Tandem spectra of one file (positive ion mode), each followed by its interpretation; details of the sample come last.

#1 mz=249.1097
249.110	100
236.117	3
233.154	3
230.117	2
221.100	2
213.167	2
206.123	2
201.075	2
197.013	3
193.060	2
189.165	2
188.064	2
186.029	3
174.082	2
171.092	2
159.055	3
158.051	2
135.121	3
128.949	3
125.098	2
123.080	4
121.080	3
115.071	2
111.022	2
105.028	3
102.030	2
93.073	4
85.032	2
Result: No confident match or formula. Elutes at 197 s.

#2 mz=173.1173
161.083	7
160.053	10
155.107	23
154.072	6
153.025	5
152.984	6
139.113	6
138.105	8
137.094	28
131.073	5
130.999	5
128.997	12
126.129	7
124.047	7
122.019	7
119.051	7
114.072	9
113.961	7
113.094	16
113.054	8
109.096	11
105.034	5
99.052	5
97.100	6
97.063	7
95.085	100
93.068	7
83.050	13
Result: Composition C9H17O3+; not identified further. Estimated probability 1.00. Elutes at 198 s.
Peak formulas, by exact mass: 95.085: C7H11+ loss of C2H6O3; 155.107: C9H15O2+ loss of H2O

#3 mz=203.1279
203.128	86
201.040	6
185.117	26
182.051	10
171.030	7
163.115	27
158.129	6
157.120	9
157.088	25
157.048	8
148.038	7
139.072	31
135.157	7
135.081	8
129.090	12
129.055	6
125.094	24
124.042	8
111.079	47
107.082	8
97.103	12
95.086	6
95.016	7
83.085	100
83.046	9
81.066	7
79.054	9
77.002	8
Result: Composition C10H19O4+; not identified further. Estimated probability 0.99. Elutes at 205 s.
Structure candidates for C10H18O4 [M+H]+, most likely first: 8-ethoxy-8-oxooctanoic acid, CCOC(=O)CCCCCCC(=O)O (0.19); 2-(2-ethoxy-2-oxoethyl)-4-methylpentanoic acid, CCOC(=O)CC(CC(C)C)C(=O)O (0.10); not listed (0.71)
Peak formulas, by exact mass: 79.054: C6H7+ loss of C4H12O4; 83.085: C6H11+ loss of C4H8O4; 95.086: C7H11+ loss of C3H8O4; 111.079: C7H11O+ loss of C3H8O3; 129.055: C6H9O3+ loss of C4H10O; 129.090: C7H13O2+ loss of C3H6O2; 135.081: C9H11O+ loss of CH8O3; 185.117: C10H17O3+ loss of H2O; 203.128: precursor

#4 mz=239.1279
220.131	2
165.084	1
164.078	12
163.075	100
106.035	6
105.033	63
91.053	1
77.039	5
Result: C13H19O4+; most likely C13H18O4 as [M+H]+. No structure assigned. Likely class: Benzene and substituted derivatives. Estimated probability 1.00. Elutes at 211 s.
Structure candidates for C13H18O4 [M+H]+, most likely first: 1-(2-hydroxypropoxy)propan-2-yl benzoate, CC(O)COCC(C)OC(=O)c1ccccc1 (0.30); 3-(3-hydroxypropoxy)propyl benzoate, O=C(OCCCOCCCO)c1ccccc1 (0.12); 2-(2-hydroxypropoxy)propyl benzoate, CC(O)COC(C)COC(=O)c1ccccc1 (0.06); 1-(1-hydroxypropan-2-yloxy)propan-2-yl benzoate, CC(CO)OCC(C)OC(=O)c1ccccc1 (0.06); 2-(1-hydroxypropan-2-yloxy)propyl benzoate, CC(CO)OC(C)COC(=O)c1ccccc1 (0.03); not listed (0.43)
Peak formulas, by exact mass: 77.039: C6H5+ loss of C7H14O4; 105.033: C7H5O+ loss of C6H14O3; 163.075: C10H11O2+ loss of C3H8O2

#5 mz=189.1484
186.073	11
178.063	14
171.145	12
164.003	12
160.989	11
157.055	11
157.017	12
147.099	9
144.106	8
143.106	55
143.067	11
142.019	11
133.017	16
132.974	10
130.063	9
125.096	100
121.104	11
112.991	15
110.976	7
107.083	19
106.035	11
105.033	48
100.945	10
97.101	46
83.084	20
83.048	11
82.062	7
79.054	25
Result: C10H21O3+; most likely C10H20O3 as [M+H]+. No structure assigned. Estimated probability 0.96. Elutes at 211 s.
Structure candidates for C10H20O3 [M+H]+, most likely first: r-ethyl-3-hydroxyoctanoate, CCCCCC(O)CC(=O)OCC (0.33); ethyl 5-hydroxyoctanoate, CCCC(O)CCCC(=O)OCC (0.04); not listed (0.63)
Peak formulas, by exact mass: 79.054: C6H7+ loss of C4H14O3; 83.048: C5H7O+ loss of C5H14O2; 83.084: C6H11+ loss of C4H10O3; 97.101: C7H13+ loss of C3H8O3; 125.096: C8H13O+ loss of C2H8O2; 143.106: C8H15O2+ loss of C2H6O

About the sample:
Sample origin: Homo sapiens
MS platform: maXis
Material: stool
Extract: ethanol extraction
Recent antibiotic use: <6 months
Data set: CMI - UVA Fecal Metabolomics 10.11.2018
Accession: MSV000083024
